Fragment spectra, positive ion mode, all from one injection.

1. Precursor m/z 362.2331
98.096 35 C6H12N+
99.080 28 C6H11O+
107.049 79 C7H7O+
131.050 10 C9H7O+
133.065 26 C9H9O+
145.065 13 C10H9O+
229.122 11 C15H17O2+
344.222 100 C21H30NO3+ loss of H2O
345.224 21
362.234 21 C21H32NO4+ precursor
Identity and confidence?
Likely formula C21H31NO4 ([M+H]+, ion C21H32NO4+). Confidence 0.70. RT 380 s.

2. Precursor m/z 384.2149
82.065 4 C5H8N+
255.115 5
382.199 4
384.214 100 C21H31NNaO4+ precursor
What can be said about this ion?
Ion formula C21H31NNaO4+; adduct and structure open. Another ion of the same compound would help confirm this. Confidence 0.95. RT 383 s.

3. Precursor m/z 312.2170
94.066 8 C6H8N+
97.065 7 C6H9O+
108.081 11 C7H10N+
110.060 9 C6H8NO+
166.087 14 C9H12NO2+
252.196 8 C15H26NO2+ loss of C2H4O2
276.196 9 C17H26NO2+ loss of 2 H2O
294.206 100 C17H28NO3+ loss of H2O
295.211 16
312.216 57 C17H30NO4+ precursor
Annotation?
Ion formula C17H30NO4+; adduct and structure open. Confidence 0.99. RT 387 s.

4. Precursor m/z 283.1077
128.049 57 C9H6N+
129.051 5
146.060 100 C9H8NO+
147.064 8
173.084 4
268.167 5
What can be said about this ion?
Likely formula C16H14N2O3 ([M+H]+, ion C16H15N2O3+). Confidence 0.87. RT 443 s.

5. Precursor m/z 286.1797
158.059 5 C10H8NO+
159.068 42 C10H9NO+•
160.072 7
172.075 32 C11H10NO+
173.082 16
174.088 5
183.068 6 C12H9NO+•
184.077 7
196.075 5
286.180 100 C18H24NO2+ precursor
Identity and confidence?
Likely formula C18H23NO2 ([M+H]+, ion C18H24NO2+). Confidence 0.99. RT 493 s.
Structure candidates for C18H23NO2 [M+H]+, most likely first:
  CCCCCCC(=O)CCc1cc(=O)c2ccccc2[nH]1 (in silico), p=0.15
  3-methyl-2-octanoyl-1H-quinolin-4-one, CCCCCCCC(=O)c1[nH]c2ccccc2c(=O)c1C, p=0.06
  CC(=O)CCCCCCCc1cc(=O)c2ccccc2[nH]1, p=0.03
  something else, p=0.76

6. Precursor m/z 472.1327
362.060 11
364.108 10
410.095 11 C22H10F2N7+ loss of C2H6O2
411.103 19 C22H11F2N7+•
412.108 9
422.097 9
438.092 19 C23H10F2N7O+ loss of CH6O
439.098 31 C23H11F2N7O+•
454.123 23 C24H14F2N7O+ loss of H2O
472.132 100 C24H16F2N7O2+ precursor
Best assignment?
Level 4: C24H15F2N7O2 | [M+H]+. RT 546 s.

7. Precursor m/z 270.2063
83.086 13 C6H11+
97.101 8 C7H13+
167.143 40 C11H19O+
168.147 5
209.154 4
252.196 100 C15H26NO2+ loss of H2O
253.199 18
270.206 38 C15H28NO3+ precursor
Annotation?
Likely formula C15H27NO3 ([M+H]+, ion C15H28NO3+). Confidence 0.70. RT 549 s.

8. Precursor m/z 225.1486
81.070 2 C6H9+
83.013 3 C4H3O2+
95.049 4 C6H7O+
140.047 13 C7H8O3+•
225.148 100 C13H21O3+ precursor
Which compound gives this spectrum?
Likely formula C13H20O3 ([M+H]+, ion C13H21O3+). Likely class: Pyrans. Confidence 1.00. RT 574 s.

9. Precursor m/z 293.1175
191.084 11
204.094 15 C16H12+•
215.085 63 C17H11+ loss of C2H6O3
243.081 28 C18H11O+ loss of CH6O2
261.090 86 C18H13O2+ loss of CH4O
262.094 13
275.070 13
278.094 100 C18H14O3+•
279.097 24
293.117 24 C19H17O3+ precursor
Annotation?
Likely formula C19H16O3 ([M+H]+, ion C19H17O3+). Likely class: Benzene and substituted derivatives. Confidence 1.00. RT 576 s.

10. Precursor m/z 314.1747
120.045 11 C7H6NO+
173.083 7 C11H11NO+•
184.075 33 C12H10NO+
185.081 6
186.092 13 C12H12NO+
202.086 46 C12H12NO2+
203.090 7
212.070 28 C13H10NO2+
214.086 49 C13H12NO2+
314.174 100 C19H24NO3+ precursor
Annotation?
Formula only (level 4): ion C19H24NO3+; adduct uncertain. RT 583 s.

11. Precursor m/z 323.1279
108.992 5
183.029 6
231.080 19 C17H11O+ loss of C3H8O3
247.075 16 C17H11O2+ loss of C3H8O2
259.075 22 C18H11O2+ loss of C2H8O2
275.069 100 C18H11O3+ loss of C2H8O
276.073 18
305.175 12
308.104 77 C19H16O4+•
309.108 13
Identity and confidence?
Likely formula C20H18O4 ([M+H]+, ion C20H19O4+). Confidence 0.99. RT 594 s.
Structure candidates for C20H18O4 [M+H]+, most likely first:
  4''-Deoxyterphenyllin, COc1cc(-c2ccccc2)c(OC)c(O)c1-c1ccc(O)cc1, p=0.09
  2,5-dimethoxy-3,6-diphenylbenzene-1,4-diol, COc1c(O)c(-c2ccccc2)c(OC)c(O)c1-c1ccccc1, p=0.09
  4,6-dimethoxy-2,5-diphenylbenzene-1,3-diol, COc1c(O)c(-c2ccccc2)c(O)c(OC)c1-c1ccccc1, p=0.07
  3-(4-hydroxyphenyl)-2,5-dimethoxy-6-phenylphenol, COc1cc(-c2ccc(O)cc2)c(OC)c(O)c1-c1ccccc1, p=0.06
  something else, p=0.69

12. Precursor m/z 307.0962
191.084 28
218.073 13 C16H10O+•
219.079 16 C16H11O+ loss of C3H4O3
247.075 43 C17H11O2+ loss of C2H4O2
258.068 27 C18H10O2+•
274.062 18 C18H10O3+•
275.069 100 C18H11O3+ loss of CH4O
276.074 16
289.085 48
307.096 25 C19H15O4+ precursor
Best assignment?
Ion formula C19H15O4+; adduct and structure open. Confidence 1.00. RT 602 s.

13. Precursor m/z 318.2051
93.071 6
103.054 5 C8H7+
120.081 100 C8H10N+
121.084 10
135.118 5 C10H15+
166.086 67 C9H12NO2+
167.088 6
318.204 82 C19H28NO3+ precursor
What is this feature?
Level 2: C19H27NO3 | [M+H]+ | CCCCCCCCCC(=O)N=C(Cc1ccccc1)C(=O)O Ambiguous: FA 10:1 amide of phenylalanine fits too. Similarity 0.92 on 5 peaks. RT 636 s.

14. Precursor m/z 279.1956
79.054 22 C6H7+
81.070 70 C6H9+
91.054 8 C7H7+
93.070 12 C7H9+
95.085 42 C7H11+
105.070 9 C8H9+
109.101 17 C8H13+
233.189 10 C16H25O+ loss of CH2O2
261.182 8
279.195 100 C17H27O3+ precursor
Identity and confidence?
Ion formula C17H27O3+; adduct and structure open. Confidence 0.99. RT 650 s.

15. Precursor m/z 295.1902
71.012 7 C3H3O2+
81.070 7 C6H9+
83.013 20 C4H3O2+
95.085 7 C7H11+
97.102 6 C7H13+
125.023 67 C6H5O3+
126.026 6
277.180 23 C17H25O3+ loss of H2O
293.211 12
295.190 100 C17H27O4+ precursor
Annotation?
Likely formula C17H26O4 ([M+H]+, ion C17H27O4+). Confidence 0.93. RT 674 s.

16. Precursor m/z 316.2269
130.065 4 C9H8N+
144.080 4 C10H10N+
172.076 4 C11H10NO+
173.084 57 C11H11NO+•
174.087 6
176.070 10 C10H10NO2+
186.091 10 C12H12NO+
187.098 5
200.107 10 C13H14NO+
316.227 100 C20H30NO2+ precursor
Identity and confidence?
Likely formula C20H29NO2 ([M+H]+, ion C20H30NO2+). Likely class: Quinolines and derivatives. Confidence 0.99. RT 740 s.
Structure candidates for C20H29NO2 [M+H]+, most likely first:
  2-decyl-1-hydroxy-3-methylquinolin-4-one, CCCCCCCCCCc1c(C)c(=O)c2ccccc2n1O, p=0.25
  3-decyl-1-hydroxy-2-methylquinolin-4-one, CCCCCCCCCCc1c(C)n(O)c2ccccc2c1=O, p=0.07
  1-methoxy-3-methyl-2-nonylquinolin-4-one, CCCCCCCCCc1c(C)c(=O)c2ccccc2n1OC, p=0.06
  something else, p=0.62

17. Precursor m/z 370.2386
199.099 26 C13H13NO+•
310.216 100 C21H28NO+ loss of C2H4O2
311.221 26
342.208 14
370.238 21 C23H32NO3+ precursor
What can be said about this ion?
Ion formula C23H32NO3+; adduct and structure open. Confidence 0.93. RT 755 s.
Structure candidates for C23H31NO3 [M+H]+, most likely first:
  Norgestimate, C#CC1(OC(C)=O)CCC2C3CCC4=CC(=NO)CCC4C3CCC21CC, p=0.13
  something else, p=0.87

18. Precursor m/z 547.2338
83.085 17 C6H11+
107.049 49 C7H7O+
167.143 100 C11H19O+
179.025 19
186.054 21
221.093 15
257.092 12
529.223 79 C23H27F2N10O3+ loss of H2O
530.227 22
531.221 42
Which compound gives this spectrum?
Best formula C23H28F2N10O4 as [M+H]+; not identified further. RT 762 s.

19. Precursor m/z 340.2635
144.081 3 C10H10N+
173.083 44 C11H11NO+•
174.088 5
184.076 4 C12H10NO+
186.092 6 C12H12NO+
187.099 2
198.091 4 C13H12NO+
199.098 2
200.107 2 C13H14NO+
340.263 100 C23H34NO+ precursor
Identity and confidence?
Likely formula C23H33NO ([M+H]+, ion C23H34NO+). Confidence 0.94. RT 859 s.
Structure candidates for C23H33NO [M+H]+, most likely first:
  1-methyl-2-[(Z)-tridec-3-enyl]quinolin-4-one, CCCCCCCCCC=CCCc1cc(=O)c2ccccc2n1C, p=0.30
  CCCCCCCCCCC=CCc1[nH]c2ccccc2c(=O)c1C (in silico), p=0.06
  1-methyl-8-[(E)-tridec-2-enyl]quinolin-4-one, CCCCCCCCCCC=CCc1cccc2c(=O)ccn(C)c12, p=0.05
  something else, p=0.59

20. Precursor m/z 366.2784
173.083 20 C11H11NO+•
174.088 3
186.091 21 C12H12NO+
187.098 6
200.107 3 C13H14NO+
228.138 3 C15H18NO+
242.154 2 C16H20NO+
256.167 2
366.279 100 C25H36NO+ precursor
Identity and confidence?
Likely formula C25H35NO ([M+H]+, ion C25H36NO+). Likely class: Quinolines and derivatives. Confidence 0.99. RT 866 s.
Structure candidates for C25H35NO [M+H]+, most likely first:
  1-methyl-2-[(6Z,9Z)-pentadeca-6,9-dienyl]quinolin-4-one, CCCCCC=CCC=CCCCCCc1cc(=O)c2ccccc2n1C, p=0.49
  something else, p=0.51

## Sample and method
Species: Burkholderia
Instrument: impact
This injection: time: 48 h; strain: Burkholderia multivorans CF-1; extract: ethyl acetate; medium: LB
Project: Burkholderia trimethoprim LB
